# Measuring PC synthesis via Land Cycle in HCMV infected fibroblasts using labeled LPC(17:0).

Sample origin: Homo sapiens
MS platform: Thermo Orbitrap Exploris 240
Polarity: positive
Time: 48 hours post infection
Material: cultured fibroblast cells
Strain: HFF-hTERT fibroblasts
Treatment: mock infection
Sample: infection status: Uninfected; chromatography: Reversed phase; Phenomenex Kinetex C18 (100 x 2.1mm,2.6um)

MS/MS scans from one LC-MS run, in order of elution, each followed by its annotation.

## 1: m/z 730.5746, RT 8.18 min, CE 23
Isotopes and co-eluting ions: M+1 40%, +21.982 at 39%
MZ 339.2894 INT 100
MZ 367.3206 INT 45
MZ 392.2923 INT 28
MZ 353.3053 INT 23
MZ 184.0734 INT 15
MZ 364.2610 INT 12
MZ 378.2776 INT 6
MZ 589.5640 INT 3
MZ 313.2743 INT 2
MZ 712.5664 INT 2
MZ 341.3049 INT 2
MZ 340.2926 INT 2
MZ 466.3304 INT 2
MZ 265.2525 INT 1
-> Composition C41H81NO7P+; not identified further. Class: Glycerophospholipids. Estimated probability 0.99.

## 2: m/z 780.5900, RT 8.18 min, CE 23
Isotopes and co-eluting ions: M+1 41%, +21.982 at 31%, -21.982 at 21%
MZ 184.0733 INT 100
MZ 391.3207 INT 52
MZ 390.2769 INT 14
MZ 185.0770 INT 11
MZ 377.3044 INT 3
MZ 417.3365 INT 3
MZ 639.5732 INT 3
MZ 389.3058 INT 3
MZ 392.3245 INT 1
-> Composition C45H83NO7P+; not identified further. Class: Glycerophospholipids. Estimated probability 0.99.

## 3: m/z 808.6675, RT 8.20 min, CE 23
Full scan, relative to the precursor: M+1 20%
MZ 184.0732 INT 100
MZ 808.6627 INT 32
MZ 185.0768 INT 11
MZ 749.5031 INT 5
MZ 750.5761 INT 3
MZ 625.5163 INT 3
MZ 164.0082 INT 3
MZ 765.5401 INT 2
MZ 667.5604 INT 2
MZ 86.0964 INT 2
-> Not annotated.

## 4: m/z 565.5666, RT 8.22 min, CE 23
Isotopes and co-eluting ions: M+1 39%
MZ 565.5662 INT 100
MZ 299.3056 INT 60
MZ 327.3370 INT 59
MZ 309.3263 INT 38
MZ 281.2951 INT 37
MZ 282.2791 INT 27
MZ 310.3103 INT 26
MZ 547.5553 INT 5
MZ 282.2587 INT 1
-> Composition C36H73N2O2+; not identified further. Estimated probability 1.00.

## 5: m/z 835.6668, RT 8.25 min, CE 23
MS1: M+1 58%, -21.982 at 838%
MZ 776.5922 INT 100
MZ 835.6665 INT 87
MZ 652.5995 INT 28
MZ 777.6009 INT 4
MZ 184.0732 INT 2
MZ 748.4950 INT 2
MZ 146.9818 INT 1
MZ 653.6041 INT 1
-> [M+Na]+ of SM 42:2;O2, C47H93N2O6P. Estimated probability 0.97.

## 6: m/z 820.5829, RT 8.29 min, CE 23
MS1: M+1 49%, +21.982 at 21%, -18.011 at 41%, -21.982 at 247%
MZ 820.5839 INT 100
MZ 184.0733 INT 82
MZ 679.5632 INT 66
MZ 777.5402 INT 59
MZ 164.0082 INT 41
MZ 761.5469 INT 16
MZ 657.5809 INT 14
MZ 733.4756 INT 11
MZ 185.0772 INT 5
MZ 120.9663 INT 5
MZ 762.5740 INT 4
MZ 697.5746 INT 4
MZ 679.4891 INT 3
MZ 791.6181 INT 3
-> Composition C45H84NNaO8P+; not identified further. Class: Glycerophospholipids. Estimated probability 0.94.

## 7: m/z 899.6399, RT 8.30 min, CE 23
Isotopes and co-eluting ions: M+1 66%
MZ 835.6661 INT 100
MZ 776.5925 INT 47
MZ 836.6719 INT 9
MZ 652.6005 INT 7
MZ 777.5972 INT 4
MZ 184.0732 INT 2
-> No confident match or formula.

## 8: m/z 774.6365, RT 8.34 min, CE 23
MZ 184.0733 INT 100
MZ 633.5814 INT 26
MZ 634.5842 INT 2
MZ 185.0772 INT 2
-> [M+H]+ of PC O-36:1, C44H88NO7P. Estimated probability 0.99.

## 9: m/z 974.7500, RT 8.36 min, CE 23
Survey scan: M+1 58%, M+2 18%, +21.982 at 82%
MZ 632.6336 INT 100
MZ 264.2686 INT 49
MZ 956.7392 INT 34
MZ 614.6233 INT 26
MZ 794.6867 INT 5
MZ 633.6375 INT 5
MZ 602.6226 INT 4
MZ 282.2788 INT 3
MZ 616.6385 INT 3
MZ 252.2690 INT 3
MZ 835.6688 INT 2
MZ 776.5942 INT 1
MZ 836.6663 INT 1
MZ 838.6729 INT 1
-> [M+H]+ of Hex2Cer 18:1;O2/24:0, C54H103NO13; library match, given at the level the spectrum supports. Class: dihexosylceramide.

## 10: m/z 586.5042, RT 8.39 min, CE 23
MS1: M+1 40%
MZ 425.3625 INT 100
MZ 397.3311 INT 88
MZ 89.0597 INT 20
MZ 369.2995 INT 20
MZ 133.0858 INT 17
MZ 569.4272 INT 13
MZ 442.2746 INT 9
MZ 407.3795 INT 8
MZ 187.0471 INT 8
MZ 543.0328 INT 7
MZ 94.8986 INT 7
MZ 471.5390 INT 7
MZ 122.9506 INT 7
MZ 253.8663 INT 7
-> Best ion formula, uncertain: C34H68NO6+.

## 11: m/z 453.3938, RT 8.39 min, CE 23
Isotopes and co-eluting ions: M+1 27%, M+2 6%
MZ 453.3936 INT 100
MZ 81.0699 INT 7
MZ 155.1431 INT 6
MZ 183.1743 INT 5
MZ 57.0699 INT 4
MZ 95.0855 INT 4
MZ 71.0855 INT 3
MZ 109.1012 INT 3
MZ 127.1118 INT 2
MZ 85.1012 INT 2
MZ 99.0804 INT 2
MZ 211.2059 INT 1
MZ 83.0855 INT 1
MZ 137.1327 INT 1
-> Composition C28H53O4+; not identified further. Estimated probability 0.94.

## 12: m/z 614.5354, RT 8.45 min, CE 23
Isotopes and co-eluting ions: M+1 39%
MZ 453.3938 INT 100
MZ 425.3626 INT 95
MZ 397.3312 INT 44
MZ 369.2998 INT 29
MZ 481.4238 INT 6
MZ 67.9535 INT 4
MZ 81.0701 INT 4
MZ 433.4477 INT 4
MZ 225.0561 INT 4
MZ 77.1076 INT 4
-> C36H72NO6+; most likely C36H68O6 as [M+NH4]+. No structure assigned. Class: Glycerolipids. Estimated probability 0.98.

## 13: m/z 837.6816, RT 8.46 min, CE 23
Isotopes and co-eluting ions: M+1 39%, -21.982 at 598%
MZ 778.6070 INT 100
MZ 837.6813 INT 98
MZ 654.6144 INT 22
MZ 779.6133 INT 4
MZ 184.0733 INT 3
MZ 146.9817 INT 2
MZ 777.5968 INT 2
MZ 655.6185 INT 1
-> C47H95N2NaO6P+; most likely C47H95N2O6P as [M+Na]+. No structure assigned. Class: Sphingolipids. Estimated probability 0.92.

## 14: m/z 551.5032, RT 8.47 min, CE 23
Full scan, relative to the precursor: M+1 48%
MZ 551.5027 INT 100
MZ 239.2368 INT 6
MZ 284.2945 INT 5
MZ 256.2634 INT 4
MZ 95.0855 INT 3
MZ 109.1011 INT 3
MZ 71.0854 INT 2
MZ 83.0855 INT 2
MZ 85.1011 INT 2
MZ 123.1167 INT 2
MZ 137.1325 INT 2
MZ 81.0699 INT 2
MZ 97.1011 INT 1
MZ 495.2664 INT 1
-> Composition C35H67O4+; not identified further. Class: Glycerolipids. Estimated probability 0.96.

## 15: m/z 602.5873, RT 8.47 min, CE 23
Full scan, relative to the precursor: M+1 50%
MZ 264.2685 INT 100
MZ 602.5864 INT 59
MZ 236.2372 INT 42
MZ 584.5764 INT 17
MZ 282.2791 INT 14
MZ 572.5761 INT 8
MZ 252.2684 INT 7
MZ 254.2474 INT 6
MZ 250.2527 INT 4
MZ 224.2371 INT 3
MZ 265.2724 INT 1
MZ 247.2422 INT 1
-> Composition C40H76NO2+; not identified further. Estimated probability 0.99.

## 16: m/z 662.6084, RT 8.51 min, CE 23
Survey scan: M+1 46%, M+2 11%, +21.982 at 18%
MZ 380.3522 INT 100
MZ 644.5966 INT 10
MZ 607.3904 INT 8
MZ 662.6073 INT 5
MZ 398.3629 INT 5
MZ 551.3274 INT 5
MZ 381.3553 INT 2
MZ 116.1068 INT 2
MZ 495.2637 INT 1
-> Composition C42H80NO4+; not identified further. Class: Fatty Acyls. Estimated probability 1.00.

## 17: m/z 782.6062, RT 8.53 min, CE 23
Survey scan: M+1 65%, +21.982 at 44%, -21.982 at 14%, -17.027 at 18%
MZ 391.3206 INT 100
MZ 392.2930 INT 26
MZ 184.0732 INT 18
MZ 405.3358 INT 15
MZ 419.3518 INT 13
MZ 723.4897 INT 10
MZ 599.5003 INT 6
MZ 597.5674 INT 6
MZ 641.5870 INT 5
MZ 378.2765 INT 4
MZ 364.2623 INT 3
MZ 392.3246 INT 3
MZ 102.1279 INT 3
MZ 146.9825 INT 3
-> Composition C45H85NO7P+; not identified further. Estimated probability 1.00.

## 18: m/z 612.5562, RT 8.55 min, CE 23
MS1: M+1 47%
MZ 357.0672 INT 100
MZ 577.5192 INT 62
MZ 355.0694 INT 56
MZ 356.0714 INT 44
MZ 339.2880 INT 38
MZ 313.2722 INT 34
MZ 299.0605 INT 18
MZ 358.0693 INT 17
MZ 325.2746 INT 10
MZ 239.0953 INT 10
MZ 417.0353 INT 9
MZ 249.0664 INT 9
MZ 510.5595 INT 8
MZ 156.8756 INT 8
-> diacylglycerol; DG 16:0_18:1; C37H70O5; [M+NH4]+. Chain lengths come from the fragments; sn-positions and double-bond positions are open.

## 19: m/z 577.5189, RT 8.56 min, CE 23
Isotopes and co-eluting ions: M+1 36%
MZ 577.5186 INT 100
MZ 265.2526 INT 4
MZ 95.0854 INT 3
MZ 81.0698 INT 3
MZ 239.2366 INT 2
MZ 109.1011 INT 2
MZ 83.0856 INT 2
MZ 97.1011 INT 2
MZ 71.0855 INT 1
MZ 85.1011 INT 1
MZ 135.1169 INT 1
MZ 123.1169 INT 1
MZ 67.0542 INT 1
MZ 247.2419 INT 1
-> Composition C37H69O4+; not identified further. Class: Glycerolipids. Estimated probability 1.00.

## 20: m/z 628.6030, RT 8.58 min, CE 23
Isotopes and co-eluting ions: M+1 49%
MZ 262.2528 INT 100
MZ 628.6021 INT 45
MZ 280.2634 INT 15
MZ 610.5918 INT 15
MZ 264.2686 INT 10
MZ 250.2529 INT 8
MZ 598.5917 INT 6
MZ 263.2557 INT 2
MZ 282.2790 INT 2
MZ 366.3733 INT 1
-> Composition C42H78NO2+; not identified further. Estimated probability 1.00.

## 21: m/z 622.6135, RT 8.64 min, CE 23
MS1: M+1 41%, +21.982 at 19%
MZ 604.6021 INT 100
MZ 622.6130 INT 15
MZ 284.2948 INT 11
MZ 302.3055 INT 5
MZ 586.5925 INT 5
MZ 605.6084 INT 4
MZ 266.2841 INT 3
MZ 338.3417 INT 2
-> C40H80NO3+; most likely C40H79NO3 as [M+H]+. No structure assigned. Class: Sphingolipids. Estimated probability 0.98.

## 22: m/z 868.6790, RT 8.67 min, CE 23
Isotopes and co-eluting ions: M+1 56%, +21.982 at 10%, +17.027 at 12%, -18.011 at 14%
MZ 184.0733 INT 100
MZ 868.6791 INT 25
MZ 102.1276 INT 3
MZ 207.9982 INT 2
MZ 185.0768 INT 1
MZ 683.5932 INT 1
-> phosphatidylcholine; PC 42:3; C50H94NO8P; [M+H]+.

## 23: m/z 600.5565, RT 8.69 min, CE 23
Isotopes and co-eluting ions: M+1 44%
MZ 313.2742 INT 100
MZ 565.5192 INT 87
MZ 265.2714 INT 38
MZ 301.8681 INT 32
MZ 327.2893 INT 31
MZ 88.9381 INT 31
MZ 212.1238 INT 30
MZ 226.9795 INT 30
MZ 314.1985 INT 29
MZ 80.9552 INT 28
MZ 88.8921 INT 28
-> Lipid: DG 16:0_17:0 (C36H70O5, [M+NH4]+).

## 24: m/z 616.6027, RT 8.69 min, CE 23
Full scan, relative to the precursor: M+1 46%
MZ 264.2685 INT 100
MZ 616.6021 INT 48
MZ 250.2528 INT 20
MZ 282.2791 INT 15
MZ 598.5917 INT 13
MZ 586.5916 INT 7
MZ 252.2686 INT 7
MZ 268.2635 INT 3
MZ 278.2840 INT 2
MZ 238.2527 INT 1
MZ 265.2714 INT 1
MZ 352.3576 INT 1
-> Composition C41H78NO2+; not identified further. Class: Sphingolipids. Estimated probability 0.99.

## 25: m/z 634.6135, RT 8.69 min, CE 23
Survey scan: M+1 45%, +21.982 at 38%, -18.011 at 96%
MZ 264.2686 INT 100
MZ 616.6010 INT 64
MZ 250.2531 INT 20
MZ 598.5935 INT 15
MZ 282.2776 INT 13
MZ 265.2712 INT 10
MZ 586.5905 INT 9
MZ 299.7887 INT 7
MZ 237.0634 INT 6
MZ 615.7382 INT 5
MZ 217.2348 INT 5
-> ceramide; Cer 18:1;O2/23:1; C41H79NO3; [M+H]+. Double-bond positions are not determined.

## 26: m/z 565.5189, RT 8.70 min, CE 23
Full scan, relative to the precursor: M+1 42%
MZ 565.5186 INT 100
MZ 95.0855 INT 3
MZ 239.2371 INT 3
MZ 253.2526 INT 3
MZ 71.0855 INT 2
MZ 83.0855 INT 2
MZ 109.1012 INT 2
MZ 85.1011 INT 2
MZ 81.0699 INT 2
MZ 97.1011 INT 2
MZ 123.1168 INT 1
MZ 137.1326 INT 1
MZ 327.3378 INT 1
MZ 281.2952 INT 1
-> Composition C36H69O4+; not identified further. Class: Glycerolipids. Estimated probability 0.99. Co-elutes with 23, which gives this ion as a fragment: possibly formed in the source.

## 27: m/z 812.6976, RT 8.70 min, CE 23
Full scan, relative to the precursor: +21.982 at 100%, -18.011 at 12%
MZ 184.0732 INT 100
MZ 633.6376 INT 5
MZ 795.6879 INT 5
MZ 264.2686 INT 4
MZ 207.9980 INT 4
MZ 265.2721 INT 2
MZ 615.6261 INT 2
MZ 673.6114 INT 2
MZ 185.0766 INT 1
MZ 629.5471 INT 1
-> No annotation.

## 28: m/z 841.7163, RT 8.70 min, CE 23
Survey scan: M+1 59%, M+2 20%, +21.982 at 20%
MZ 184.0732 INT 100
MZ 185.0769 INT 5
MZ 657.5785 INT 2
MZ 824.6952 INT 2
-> [M+H]+ of SM 44:2;O2, C49H97N2O6P. Estimated probability 1.00.

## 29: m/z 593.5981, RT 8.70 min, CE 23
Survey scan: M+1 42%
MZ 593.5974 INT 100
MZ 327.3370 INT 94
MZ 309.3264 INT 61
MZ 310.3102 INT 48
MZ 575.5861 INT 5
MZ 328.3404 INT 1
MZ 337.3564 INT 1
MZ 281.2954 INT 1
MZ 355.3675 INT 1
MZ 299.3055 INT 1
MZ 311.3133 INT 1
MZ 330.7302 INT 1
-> C38H77N2O2+; most likely C38H76N2O2 as [M+H]+. No structure assigned. Class: Fatty Acyls. Estimated probability 0.97.
Structure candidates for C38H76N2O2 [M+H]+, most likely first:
- CCCCCCCCCCCCCCCCCC(=O)NCCNC(=O)CCCCCCCCCCCCCCCCC, p=0.51
- other, p=0.49

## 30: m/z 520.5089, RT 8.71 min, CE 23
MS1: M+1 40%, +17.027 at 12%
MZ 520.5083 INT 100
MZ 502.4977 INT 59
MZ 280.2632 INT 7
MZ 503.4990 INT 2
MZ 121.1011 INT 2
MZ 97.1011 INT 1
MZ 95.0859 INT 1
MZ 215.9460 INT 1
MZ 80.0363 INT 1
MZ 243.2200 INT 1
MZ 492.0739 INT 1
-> Composition C34H66NO2+; not identified further. Estimated probability 0.97.

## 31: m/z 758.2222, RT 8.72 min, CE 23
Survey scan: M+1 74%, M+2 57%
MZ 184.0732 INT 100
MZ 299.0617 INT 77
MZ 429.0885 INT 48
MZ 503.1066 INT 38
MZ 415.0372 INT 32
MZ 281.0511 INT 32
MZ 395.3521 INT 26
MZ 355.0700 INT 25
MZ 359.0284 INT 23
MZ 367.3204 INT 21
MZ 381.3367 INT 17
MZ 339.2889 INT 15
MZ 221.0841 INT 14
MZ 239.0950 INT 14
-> Unknown.

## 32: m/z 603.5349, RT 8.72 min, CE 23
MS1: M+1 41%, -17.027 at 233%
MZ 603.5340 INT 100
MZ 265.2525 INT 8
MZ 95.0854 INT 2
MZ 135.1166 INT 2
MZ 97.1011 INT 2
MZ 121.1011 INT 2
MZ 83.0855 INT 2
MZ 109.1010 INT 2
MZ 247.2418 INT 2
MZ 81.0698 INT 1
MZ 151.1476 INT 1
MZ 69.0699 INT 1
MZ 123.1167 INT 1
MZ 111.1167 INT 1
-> Composition C39H71O4+; not identified further. Class: Glycerolipids. Estimated probability 1.00.

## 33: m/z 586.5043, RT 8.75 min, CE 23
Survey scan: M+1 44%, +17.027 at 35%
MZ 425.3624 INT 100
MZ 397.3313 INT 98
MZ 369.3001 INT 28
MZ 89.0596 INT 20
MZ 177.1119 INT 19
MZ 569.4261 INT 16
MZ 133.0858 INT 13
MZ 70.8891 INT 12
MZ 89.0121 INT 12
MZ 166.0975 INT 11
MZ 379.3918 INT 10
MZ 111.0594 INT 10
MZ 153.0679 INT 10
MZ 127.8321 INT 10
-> Best ion formula, uncertain: C34H68NO6+.
